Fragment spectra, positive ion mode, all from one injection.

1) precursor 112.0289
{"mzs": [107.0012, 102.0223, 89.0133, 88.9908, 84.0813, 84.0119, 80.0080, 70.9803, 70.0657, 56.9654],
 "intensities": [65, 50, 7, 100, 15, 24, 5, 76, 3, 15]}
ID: No confident match or formula. Retention time: 96 s.

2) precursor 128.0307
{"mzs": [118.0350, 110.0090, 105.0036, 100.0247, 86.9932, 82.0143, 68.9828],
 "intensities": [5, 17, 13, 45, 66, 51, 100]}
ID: Unknown. Retention time: 97 s.

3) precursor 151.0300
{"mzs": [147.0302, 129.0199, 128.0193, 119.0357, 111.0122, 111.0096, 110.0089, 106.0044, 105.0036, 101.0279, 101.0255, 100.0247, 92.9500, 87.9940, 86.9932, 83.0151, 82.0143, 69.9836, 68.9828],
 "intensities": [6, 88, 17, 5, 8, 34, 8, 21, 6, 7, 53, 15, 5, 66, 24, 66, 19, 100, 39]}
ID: Not annotated. Retention time: 98 s.

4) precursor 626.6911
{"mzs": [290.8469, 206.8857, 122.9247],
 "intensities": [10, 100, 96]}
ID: No annotation. Retention time: 103 s.

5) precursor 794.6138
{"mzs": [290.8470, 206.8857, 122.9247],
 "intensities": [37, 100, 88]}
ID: No annotation. Retention time: 103 s.

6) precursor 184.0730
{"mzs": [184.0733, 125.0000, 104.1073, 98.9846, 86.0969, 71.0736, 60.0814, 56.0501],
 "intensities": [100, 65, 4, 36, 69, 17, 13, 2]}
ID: Phosphocholine, C5H15NO4P, [M]+, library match (level 2). SMILES C[N+](C)(C)CCOP(=O)(O)O. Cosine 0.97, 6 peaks. Retention time: 107 s.
Assigned peaks: 56.0501 C3H6N+; 60.0814 C3H10N+ protonated trimethylamine; 86.0969 C5H12N+ (H3PO4 lost); 98.9846 H4O4P+ (C5H11N lost); 104.1073 C5H14NO+ choline; 125.0000 C2H6O4P+ (C3H9N lost); 184.0733 C5H15NO4P+ (precursor)

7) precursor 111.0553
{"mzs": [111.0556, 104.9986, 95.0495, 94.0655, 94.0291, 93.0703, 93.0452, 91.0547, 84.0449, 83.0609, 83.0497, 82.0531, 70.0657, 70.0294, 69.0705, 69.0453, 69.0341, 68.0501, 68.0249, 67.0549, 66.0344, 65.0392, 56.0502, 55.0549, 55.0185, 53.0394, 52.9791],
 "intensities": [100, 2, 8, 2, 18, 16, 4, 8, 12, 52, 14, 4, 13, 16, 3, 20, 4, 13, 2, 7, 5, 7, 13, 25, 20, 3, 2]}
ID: The ion is C5H7N2O+. Retention time: 118 s.
Assigned peaks: 53.0394 C4H5+ (CH2N2O lost); 55.0185 C3H3O+ (C2H4N2 lost); 55.0549 C4H7+ (CN2O lost); 56.0502 C3H6N+ (C2HNO lost); 66.0344 C4H4N+ (CH3NO lost); 68.0501 C4H6N+ (HNCO lost); 69.0341 C4H5O+ (CH2N2 lost); 69.0453 C3H5N2+ (C2H2O lost); 70.0294 C3H4NO+ (C2H3N lost); 83.0609 C4H7N2+ (CO lost); 84.0449 C4H6NO+ (HCN lost); 93.0452 C5H5N2+ (H2O lost); 94.0291 C5H4NO+ (NH3 lost); 111.0556 C5H7N2O+ (precursor)

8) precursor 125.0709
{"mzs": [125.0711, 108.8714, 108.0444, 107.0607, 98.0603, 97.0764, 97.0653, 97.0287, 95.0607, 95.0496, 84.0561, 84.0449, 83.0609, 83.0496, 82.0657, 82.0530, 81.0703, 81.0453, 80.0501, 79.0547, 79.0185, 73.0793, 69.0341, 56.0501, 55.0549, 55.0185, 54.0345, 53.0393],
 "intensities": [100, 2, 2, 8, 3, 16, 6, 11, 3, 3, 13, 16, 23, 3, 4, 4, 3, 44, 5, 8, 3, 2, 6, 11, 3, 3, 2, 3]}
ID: The ion is C6H9N2O+. Retention time: 119 s.
Assigned peaks: 53.0393 C4H5+ (C2H4N2O lost); 54.0345 C3H4N+ (C3H5NO lost); 55.0185 C3H3O+ (C3H6N2 lost); 55.0549 C4H7+ (C2H2N2O lost); 56.0501 C3H6N+ (C3H3NO lost); 69.0341 C4H5O+ (C2H4N2 lost); 79.0185 C5H3O+ (CH6N2 lost); 80.0501 C5H6N+ (CH3NO lost); 81.0453 C4H5N2+ (C2H4O lost); 82.0657 C5H8N+ (HNCO lost); 83.0496 C5H7O+ (CH2N2 lost); 83.0609 C4H7N2+ (C2H2O lost); 84.0449 C4H6NO+ (C2H3N lost); 95.0607 C5H7N2+ (CH2O lost); 97.0764 C5H9N2+ (CO lost); 98.0603 C5H8NO+ (HCN lost); 107.0607 C6H7N2+ (H2O lost); 108.0444 C6H6NO+ (NH3 lost); 125.0711 C6H9N2O+ (precursor)

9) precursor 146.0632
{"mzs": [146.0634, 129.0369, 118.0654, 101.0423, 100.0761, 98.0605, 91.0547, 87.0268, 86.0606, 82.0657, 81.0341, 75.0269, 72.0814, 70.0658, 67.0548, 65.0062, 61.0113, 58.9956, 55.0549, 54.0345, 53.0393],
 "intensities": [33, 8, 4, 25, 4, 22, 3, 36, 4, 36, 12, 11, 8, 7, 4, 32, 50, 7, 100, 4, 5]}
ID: The ion is C6H12NOS+. Retention time: 120 s.
Assigned peaks: 53.0393 C4H5+ (C2H7NOS lost); 54.0345 C3H4N+ (C3H8OS lost); 55.0549 C4H7+ (C2H5NOS lost); 58.9956 C2H3S+ (C4H9NO lost); 61.0113 C2H5S+ (C4H7NO lost); 65.0062 CH5OS+ (C5H7N lost); 70.0658 C4H8N+ (C2H4OS lost); 72.0814 C4H10N+ (C2H2OS lost); 75.0269 C3H7S+ (C3H5NO lost); 81.0341 C5H5O+ (CH7NS lost); 82.0657 C5H8N+ (CH4OS lost); 87.0268 C4H7S+ (C2H5NO lost); 98.0605 C5H8NO+ (CH4S lost); 101.0423 C5H9S+ (CH3NO lost); 129.0369 C6H9OS+ (NH3 lost); 146.0634 C6H12NOS+ (precursor)

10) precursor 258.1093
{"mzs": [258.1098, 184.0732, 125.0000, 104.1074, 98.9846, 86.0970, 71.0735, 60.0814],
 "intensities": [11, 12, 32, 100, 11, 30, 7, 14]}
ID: Putatively Glycero-3-phosphocholine (C8H20NO6P, [M+H]+): C(COP(=O)([O-])OCC(O)CO)[N+](C)(C)C. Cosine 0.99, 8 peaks. Retention time: 121 s.
Assigned peaks: 60.0814 C3H10N+; 86.0970 C5H12N+; 98.9846 H4O4P+; 104.1074 C5H14NO+; 125.0000 C2H6O4P+; 184.0732 C5H15NO4P+ (C3H6O2 lost); 258.1098 C8H21NO6P+ (precursor)

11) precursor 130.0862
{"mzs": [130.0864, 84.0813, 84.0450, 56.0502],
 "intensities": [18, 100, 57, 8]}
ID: Likely formula C6H11NO2 ([M+H]+, ion C6H12NO2+). Likely class: Carboxylic acids and derivatives. Retention time: 122 s.
Candidates for C6H11NO2 [M+H]+, with the chance of each: Pipecolic acid, O=C(O)C1CCCCN1, p=0.46; something else, p=0.54
Assigned peaks: 56.0502 C3H6N+ (C3H6O2 lost); 84.0450 C4H6NO+ (C2H6O lost); 84.0813 C5H10N+ (CH2O2 lost); 130.0864 C6H12NO2+ (precursor)

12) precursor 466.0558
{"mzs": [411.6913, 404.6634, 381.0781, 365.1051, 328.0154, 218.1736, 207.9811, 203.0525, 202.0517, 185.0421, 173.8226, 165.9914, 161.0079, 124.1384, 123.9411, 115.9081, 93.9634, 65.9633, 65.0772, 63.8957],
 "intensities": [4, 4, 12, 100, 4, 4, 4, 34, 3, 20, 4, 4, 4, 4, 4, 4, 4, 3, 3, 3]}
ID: No annotation. Retention time: 126 s.

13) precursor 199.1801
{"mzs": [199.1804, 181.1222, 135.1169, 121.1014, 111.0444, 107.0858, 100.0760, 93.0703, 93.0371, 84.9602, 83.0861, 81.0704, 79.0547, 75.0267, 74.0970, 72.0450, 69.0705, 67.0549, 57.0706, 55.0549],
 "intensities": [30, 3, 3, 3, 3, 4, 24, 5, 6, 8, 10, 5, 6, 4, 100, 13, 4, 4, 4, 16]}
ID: Likely formula C11H22N2O ([M+H]+, ion C11H23N2O+). Retention time: 128 s.
Candidates for C11H22N2O [M+H]+, with the chance of each: 3-cyclohexyl-1,1-diethylurea, CCN(CC)C(=O)NC1CCCCC1, p=0.22; 3-(cyclopentylmethyl)-1,1-diethylurea, CCN(CC)C(=O)NCC1CCCC1, p=0.04; something else, p=0.74
Assigned peaks: 55.0549 C4H7+; 69.0705 C5H9+; 72.0450 C3H6NO+; 74.0970 C4H12N+; 79.0547 C6H7+; 81.0704 C6H9+; 83.0861 C6H11+; 93.0703 C7H9+; 100.0760 C5H10NO+ (C6H13N lost); 199.1804 C11H23N2O+ (precursor)

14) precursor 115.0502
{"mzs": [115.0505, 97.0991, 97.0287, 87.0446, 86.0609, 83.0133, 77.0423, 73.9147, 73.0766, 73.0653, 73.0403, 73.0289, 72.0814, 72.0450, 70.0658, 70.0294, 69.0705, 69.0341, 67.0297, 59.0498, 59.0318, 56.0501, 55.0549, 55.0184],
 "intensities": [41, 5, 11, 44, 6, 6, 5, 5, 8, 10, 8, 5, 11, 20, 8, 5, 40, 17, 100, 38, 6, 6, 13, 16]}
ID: Likely formula C4H6N2O2 ([M+H]+, ion C4H7N2O2+). Retention time: 130 s.
Assigned peaks: 55.0184 C3H3O+ (CH4N2O lost); 56.0501 C3H6N+ (CHNO2 lost); 59.0498 C3H7O+ (CN2O lost); 67.0297 C3H3N2+ (CH4O2 lost); 70.0294 C3H4NO+ (CH3NO lost); 72.0450 C3H6NO+ (HNCO lost); 73.0289 C3H5O2+ (CH2N2 lost); 73.0403 C2H5N2O+ (C2H2O lost); 115.0505 C4H7N2O2+ (precursor)

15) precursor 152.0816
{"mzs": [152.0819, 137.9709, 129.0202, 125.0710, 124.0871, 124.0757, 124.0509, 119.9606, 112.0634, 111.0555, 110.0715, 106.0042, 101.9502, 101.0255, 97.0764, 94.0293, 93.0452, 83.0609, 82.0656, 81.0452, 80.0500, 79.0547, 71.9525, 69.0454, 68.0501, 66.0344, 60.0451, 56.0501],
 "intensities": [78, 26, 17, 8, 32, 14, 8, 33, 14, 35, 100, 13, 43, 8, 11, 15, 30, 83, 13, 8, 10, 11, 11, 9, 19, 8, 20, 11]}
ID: The ion is C7H10N3O+. Retention time: 130 s.
Assigned peaks: 56.0501 C3H6N+ (C4H4N2O lost); 60.0451 C2H6NO+ (C5H4N2 lost); 66.0344 C4H4N+ (C3H6N2O lost); 68.0501 C4H6N+ (C3H4N2O lost); 69.0454 C3H5N2+ (C4H5NO lost); 79.0547 C6H7+ (CH3N3O lost); 80.0500 C5H6N+ (C2H4N2O lost); 81.0452 C4H5N2+ (C3H5NO lost); 82.0656 C5H8N+ (C2H2N2O lost); 83.0609 C4H7N2+ (C3H3NO lost); 93.0452 C5H5N2+ (C2H5NO lost); 94.0293 C5H4NO+ (C2H6N2 lost); 97.0764 C5H9N2+ (C2HNO lost); 110.0715 C5H8N3+ (C2H2O lost); 111.0555 C5H7N2O+ (C2H3N lost); 124.0509 C5H6N3O+ (C2H4 lost); 124.0871 C6H10N3+ (CO lost); 125.0710 C6H9N2O+ (HCN lost); 152.0819 C7H10N3O+ (precursor)

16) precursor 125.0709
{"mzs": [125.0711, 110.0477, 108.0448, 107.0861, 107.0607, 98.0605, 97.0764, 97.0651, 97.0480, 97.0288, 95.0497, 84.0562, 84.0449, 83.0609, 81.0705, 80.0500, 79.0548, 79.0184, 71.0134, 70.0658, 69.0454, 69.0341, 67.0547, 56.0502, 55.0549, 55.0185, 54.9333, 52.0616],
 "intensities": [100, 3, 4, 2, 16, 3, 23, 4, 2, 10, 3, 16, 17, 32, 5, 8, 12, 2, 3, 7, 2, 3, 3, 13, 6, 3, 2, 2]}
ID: The ion is C6H9N2O+. Retention time: 131 s.
Assigned peaks: 55.0185 C3H3O+ (C3H6N2 lost); 55.0549 C4H7+ (C2H2N2O lost); 56.0502 C3H6N+ (C3H3NO lost); 67.0547 C5H7+ (CH2N2O lost); 69.0341 C4H5O+ (C2H4N2 lost); 69.0454 C3H5N2+ (C3H4O lost); 70.0658 C4H8N+ (C2HNO lost); 79.0184 C5H3O+ (CH6N2 lost); 80.0500 C5H6N+ (CH3NO lost); 83.0609 C4H7N2+ (C2H2O lost); 84.0449 C4H6NO+ (C2H3N lost); 97.0764 C5H9N2+ (CO lost); 98.0605 C5H8NO+ (HCN lost); 107.0607 C6H7N2+ (H2O lost); 108.0448 C6H6NO+ (NH3 lost); 125.0711 C6H9N2O+ (precursor)

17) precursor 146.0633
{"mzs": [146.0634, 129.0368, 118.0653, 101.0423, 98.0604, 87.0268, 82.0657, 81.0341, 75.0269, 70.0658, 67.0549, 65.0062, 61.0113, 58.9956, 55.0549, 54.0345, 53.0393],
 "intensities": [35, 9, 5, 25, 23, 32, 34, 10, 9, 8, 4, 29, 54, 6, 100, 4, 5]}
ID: The ion is C6H12NOS+. Retention time: 131 s.
Assigned peaks: 53.0393 C4H5+ (C2H7NOS lost); 55.0549 C4H7+ (C2H5NOS lost); 58.9956 C2H3S+ (C4H9NO lost); 61.0113 C2H5S+ (C4H7NO lost); 65.0062 CH5OS+ (C5H7N lost); 70.0658 C4H8N+ (C2H4OS lost); 75.0269 C3H7S+ (C3H5NO lost); 81.0341 C5H5O+ (CH7NS lost); 82.0657 C5H8N+ (CH4OS lost); 87.0268 C4H7S+ (C2H5NO lost); 98.0604 C5H8NO+ (CH4S lost); 101.0423 C5H9S+ (CH3NO lost); 129.0368 C6H9OS+ (NH3 lost); 146.0634 C6H12NOS+ (precursor)

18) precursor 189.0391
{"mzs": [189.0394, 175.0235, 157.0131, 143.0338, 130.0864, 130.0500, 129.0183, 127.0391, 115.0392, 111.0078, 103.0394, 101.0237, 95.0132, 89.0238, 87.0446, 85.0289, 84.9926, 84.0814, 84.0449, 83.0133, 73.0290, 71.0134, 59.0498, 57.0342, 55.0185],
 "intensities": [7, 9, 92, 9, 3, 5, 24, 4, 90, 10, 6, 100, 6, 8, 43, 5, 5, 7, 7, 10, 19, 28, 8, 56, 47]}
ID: The ion is C7H9O6+. Retention time: 132 s.
Assigned peaks: 55.0185 C3H3O+; 57.0342 C3H5O+; 59.0498 C3H7O+; 71.0134 C3H3O2+; 73.0290 C3H5O2+; 83.0133 C4H3O2+; 84.9926 C3HO3+; 85.0289 C4H5O2+; 87.0446 C4H7O2+; 89.0238 C3H5O3+; 95.0132 C5H3O2+ (C2H6O4 lost); 101.0237 C4H5O3+ (C3H4O3 lost); 103.0394 C4H7O3+ (C3H2O3 lost); 111.0078 C5H3O3+ (C2H6O3 lost); 115.0392 C5H7O3+ (C2H2O3 lost); 129.0183 C5H5O4+ (C2H4O2 lost); 143.0338 C6H7O4+ (CH2O2 lost); 157.0131 C6H5O5+ (CH4O lost); 175.0235 C6H7O6+ (CH2 lost); 189.0394 C7H9O6+ (precursor)

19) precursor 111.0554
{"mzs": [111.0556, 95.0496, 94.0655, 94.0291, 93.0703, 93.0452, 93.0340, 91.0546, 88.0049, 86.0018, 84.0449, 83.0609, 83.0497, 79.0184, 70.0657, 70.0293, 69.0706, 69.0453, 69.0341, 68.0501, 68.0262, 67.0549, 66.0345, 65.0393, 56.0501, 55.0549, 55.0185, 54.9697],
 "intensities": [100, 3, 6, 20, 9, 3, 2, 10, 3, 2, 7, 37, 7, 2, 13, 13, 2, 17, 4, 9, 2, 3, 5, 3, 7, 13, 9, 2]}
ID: The ion is C5H7N2O+. Co-elutes with scan 15, which gives this ion as a fragment: possibly formed in the source. Retention time: 132 s.
Assigned peaks: 55.0185 C3H3O+ (C2H4N2 lost); 55.0549 C4H7+ (CN2O lost); 56.0501 C3H6N+ (C2HNO lost); 66.0345 C4H4N+ (CH3NO lost); 68.0501 C4H6N+ (HNCO lost); 69.0341 C4H5O+ (CH2N2 lost); 69.0453 C3H5N2+ (C2H2O lost); 70.0293 C3H4NO+ (C2H3N lost); 83.0609 C4H7N2+ (CO lost); 84.0449 C4H6NO+ (HCN lost); 93.0452 C5H5N2+ (H2O lost); 94.0291 C5H4NO+ (NH3 lost); 111.0556 C5H7N2O+ (precursor)

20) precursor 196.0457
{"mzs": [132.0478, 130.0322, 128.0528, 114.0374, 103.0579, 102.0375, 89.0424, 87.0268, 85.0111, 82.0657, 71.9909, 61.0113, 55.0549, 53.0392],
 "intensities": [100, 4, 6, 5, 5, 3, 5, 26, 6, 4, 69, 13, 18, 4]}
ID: Likely formula C6H13NO2S2 ([M+H]+, ion C6H14NO2S2+). Retention time: 133 s.
Assigned peaks: 53.0392 C4H5+; 55.0549 C4H7+; 61.0113 C2H5S+; 71.9909 C2H2NS+; 85.0111 C4H5S+; 87.0268 C4H7S+; 89.0424 C4H9S+; 103.0579 C5H11S+ (CH3NO2S lost); 114.0374 C5H8NS+ (CH6O2S lost); 128.0528 C6H10NS+ (H4O2S lost); 130.0322 C5H8NOS+ (CH6OS lost); 132.0478 C5H10NOS+ (CH4OS lost)

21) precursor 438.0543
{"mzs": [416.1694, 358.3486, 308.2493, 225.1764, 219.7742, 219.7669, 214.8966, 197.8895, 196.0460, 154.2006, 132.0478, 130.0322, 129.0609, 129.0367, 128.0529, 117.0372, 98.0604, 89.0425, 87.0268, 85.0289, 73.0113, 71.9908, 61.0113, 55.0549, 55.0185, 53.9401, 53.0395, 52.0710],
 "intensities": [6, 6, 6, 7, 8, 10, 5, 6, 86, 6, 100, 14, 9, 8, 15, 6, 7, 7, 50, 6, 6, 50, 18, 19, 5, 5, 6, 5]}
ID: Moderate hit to Glucoraphanin, CS(=O)CCCCC(=NOS(=O)(=O)O)SC1OC(CO)C(O)C(O)C1O; C12H23NO10S3 as [M+H]+. The formula is firmer than the structure. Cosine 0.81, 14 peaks. Retention time: 135 s.
Assigned peaks: 53.0395 C4H5+; 55.0185 C3H3O+; 55.0549 C4H7+; 61.0113 C2H5S+; 71.9908 C2H2NS+; 85.0289 C4H5O2+; 87.0268 C4H7S+; 89.0425 C4H9S+; 98.0604 C5H8NO+; 117.0372 C5H9OS+; 128.0529 C6H10NS+; 129.0367 C6H9OS+; 130.0322 C5H8NOS+; 132.0478 C5H10NOS+

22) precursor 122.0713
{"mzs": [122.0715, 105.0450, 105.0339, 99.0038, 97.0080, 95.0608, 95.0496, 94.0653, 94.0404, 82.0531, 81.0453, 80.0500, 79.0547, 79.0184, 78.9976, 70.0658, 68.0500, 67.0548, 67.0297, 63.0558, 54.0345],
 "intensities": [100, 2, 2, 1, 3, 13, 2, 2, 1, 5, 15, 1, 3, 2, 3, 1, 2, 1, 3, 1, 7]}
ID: The ion is C6H8N3+. Retention time: 135 s.
Assigned peaks: 54.0345 C3H4N+ (C3H4N2 lost); 67.0297 C3H3N2+ (C3H5N lost); 67.0548 C5H7+ (CHN3 lost); 68.0500 C4H6N+ (C2H2N2 lost); 80.0500 C5H6N+ (CH2N2 lost); 81.0453 C4H5N2+ (C2H3N lost); 94.0404 C4H4N3+ (C2H4 lost); 95.0608 C5H7N2+ (HCN lost); 105.0450 C6H5N2+ (NH3 lost); 122.0715 C6H8N3+ (precursor)

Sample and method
Organism: Arabidopsis thaliana
Instrument: Q Exactive
Preparation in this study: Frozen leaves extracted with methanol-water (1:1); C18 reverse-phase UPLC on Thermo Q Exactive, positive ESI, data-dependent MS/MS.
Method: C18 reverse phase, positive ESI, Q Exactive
Time: 0 h after wounding
Extract: methanol-water (1:1)
Material: leaves
Genotype: wild type (Col)
Treatment: wounding
Setting: far-red enriched light
Title: Athaliana WT mutant 0-6h positive mode
Accession: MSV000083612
